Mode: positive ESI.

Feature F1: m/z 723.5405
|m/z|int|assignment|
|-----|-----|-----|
|723.536|34|C39H77N2NaO6P+ precursor|
|721.474|3||
|720.589|4||
|680.471|4||
|679.468|7||
|669.444|14||
|666.470|9||
|665.471|21||
|665.415|3||
|664.468|51|C36H68NNaO6P+ (loss of C3H9N)|
|664.396|3||
|586.536|4||
|585.523|6||
|583.506|3||
|545.461|10||
|542.484|5||
|541.478|18||
|541.417|4||
|540.474|60||
|523.473|11||
|518.489|3||
|362.277|4||
|361.275|16||
|339.324|11|C22H43O2+|
|339.288|9||
|338.279|4||
|337.272|12||
|311.296|11|C20H39O2+|
|185.074|4||
|184.072|100||
|164.011|5||
|146.981|41||
|120.967|6||
|109.099|3||
|95.085|6|C7H11+|
|86.098|8||
What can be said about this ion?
Ion formula C39H77N2NaO6P+; adduct and structure open. Class: Sphingolipids. Retention 9.3 min.

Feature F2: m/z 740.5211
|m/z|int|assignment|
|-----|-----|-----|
|740.524|24|C39H76NNaO8P+ precursor|
|738.553|9||
|738.507|5||
|737.828|5||
|737.500|9||
|737.165|11||
|736.825|9||
|698.487|10||
|697.478|11|C37H71NaO8P+ (loss of C2H5N)|
|684.504|4||
|683.490|12||
|603.536|5||
|601.514|7|C37H70NaO4+ (loss of C2H6NO4P)|
|600.506|6||
|599.500|22|C37H68NaO4+ (loss of C2H8NO4P)|
|598.494|42||
|597.488|100||
|578.515|7||
|577.520|18||
|537.525|8|C35H69O3+|
|441.235|5|C21H39NaO6P+|
|361.273|14||
|330.277|9||
|312.263|11||
|311.258|18||
|237.221|11|C16H29O+|
|203.179|6||
|185.075|4||
|184.072|71||
|171.118|5||
|164.007|35|C2H8NNaO4P+|
|149.131|7||
|146.983|9||
|120.966|13||
|93.071|4|C7H9+|
|86.099|4||
What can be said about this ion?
Ion formula C39H76NNaO8P+; adduct and structure open. Class: Glycerophospholipids. Another ion of the same compound would help confirm this. Retention 9.7 min.

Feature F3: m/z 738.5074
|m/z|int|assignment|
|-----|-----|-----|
|736.823|6||
|735.573|8||
|698.486|3||
|697.479|8|C39H70O8P+ (loss of C2H3N)|
|683.496|5|C39H72O7P+ (loss of C2HNO)|
|681.479|2||
|600.506|5||
|599.500|12|C39H67O4+ (loss of C2H6NO4P)|
|598.490|23||
|597.487|48|C39H65O4+ (loss of C2H8NO4P)|
|578.537|3||
|577.519|10|C37H69O4+ (loss of C4H4NO4P)|
|537.524|3||
|365.263|2||
|362.277|2||
|361.270|5||
|330.279|4||
|312.261|5||
|311.258|19|C19H35O3+|
|237.217|3||
|186.078|6||
|185.075|17||
|184.072|100||
|164.008|20||
|146.979|4||
|135.116|2||
|120.966|4||
|105.071|3||
What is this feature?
Ion formula C41H73NO8P+; adduct and structure open. Class: Glycerophospholipids. Retention 9.7 min.

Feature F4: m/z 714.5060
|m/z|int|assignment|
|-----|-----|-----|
|714.495|16||
|712.529|4||
|712.141|4||
|711.679|5||
|711.530|5||
|653.469|4||
|652.461|4||
|578.522|16||
|577.520|67|C37H69O4+ (loss of C2H4NO4P)|
|577.418|3||
|575.492|8||
|574.493|46||
|573.487|100|C37H65O4+ (loss of C2H8NO4P)|
|528.476|7|C35H62NO2+ (loss of C4H11O6P)|
|340.318|9|C21H42NO2+|
|337.275|6|C21H37O3+|
|312.301|7||
|311.292|7|C20H39O2+|
|311.256|5|C19H35O3+|
|308.294|4||
|306.276|6||
|284.262|4||
|283.264|14|C18H35O2+|
|263.234|3||
|256.230|5||
|255.230|15|C16H31O2+|
|247.243|4|C18H31+|
|237.221|3||
|219.215|5||
|184.074|28||
|137.133|5|C10H17+|
|135.116|5|C10H15+|
|123.115|5||
|109.101|4|C8H13+|
|95.085|5|C7H11+|
Best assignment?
Ion formula C39H73NO8P+; adduct and structure open. Class: Glycerophospholipids. Retention 9.9 min.

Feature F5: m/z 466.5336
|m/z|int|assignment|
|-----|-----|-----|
|466.535|100|C32H68N+ precursor|
|464.525|3||
|242.283|4|C16H36N+|
Which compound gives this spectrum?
Ion formula C32H68N+; adduct and structure open. Class: Organonitrogen compounds. Retention 9.4 min.

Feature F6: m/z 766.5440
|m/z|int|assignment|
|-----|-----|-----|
|766.548|19||
|764.546|10||
|763.510|15||
|728.472|7||
|727.469|29||
|723.491|8|C41H72O8P+ (loss of C2H5N)|
|720.469|9||
|710.480|7|C39H69NO8P+ (loss of C4H8)|
|709.483|24|C40H70O8P+ (loss of C3H7N)|
|707.501|8|C41H72O7P+ (loss of C2H5NO)|
|705.487|7|C41H70O7P+ (loss of C2H7NO)|
|629.549|6|C41H73O4+ (loss of C2H4NO4P)|
|629.495|10||
|627.529|11||
|626.522|42||
|625.518|91|C41H69O4+ (loss of C2H8NO4P)|
|624.505|7||
|623.501|17||
|622.492|17||
|603.536|9|C39H71O4+ (loss of C4H6NO4P)|
|600.507|6|C35H71NO4P+ (loss of C8H6O4)|
|585.488|18|C38H65O4+ (loss of C5H12NO4P)|
|578.520|8||
|563.522|12|C40H67O+|
|362.923|6||
|339.287|18|C21H39O3+|
|279.268|9|C19H35O+|
|265.252|7|C18H33O+|
|226.950|26||
|185.076|8||
|184.072|100||
|164.007|44||
|146.982|59||
|120.966|16||
|95.087|11||
|86.099|7||
What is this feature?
Ion formula C43H77NO8P+; adduct and structure open. Class: Glycerophospholipids. Retention 12.1 min.

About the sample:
Source: Mus musculus
Mass spectrometer: impact
Preparation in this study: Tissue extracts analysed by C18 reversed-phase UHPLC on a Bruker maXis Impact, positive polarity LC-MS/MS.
Run details: method: C18 RP-UHPLC positive maXis Impact; material: cervix; treatment: GBS colonization
MassIVE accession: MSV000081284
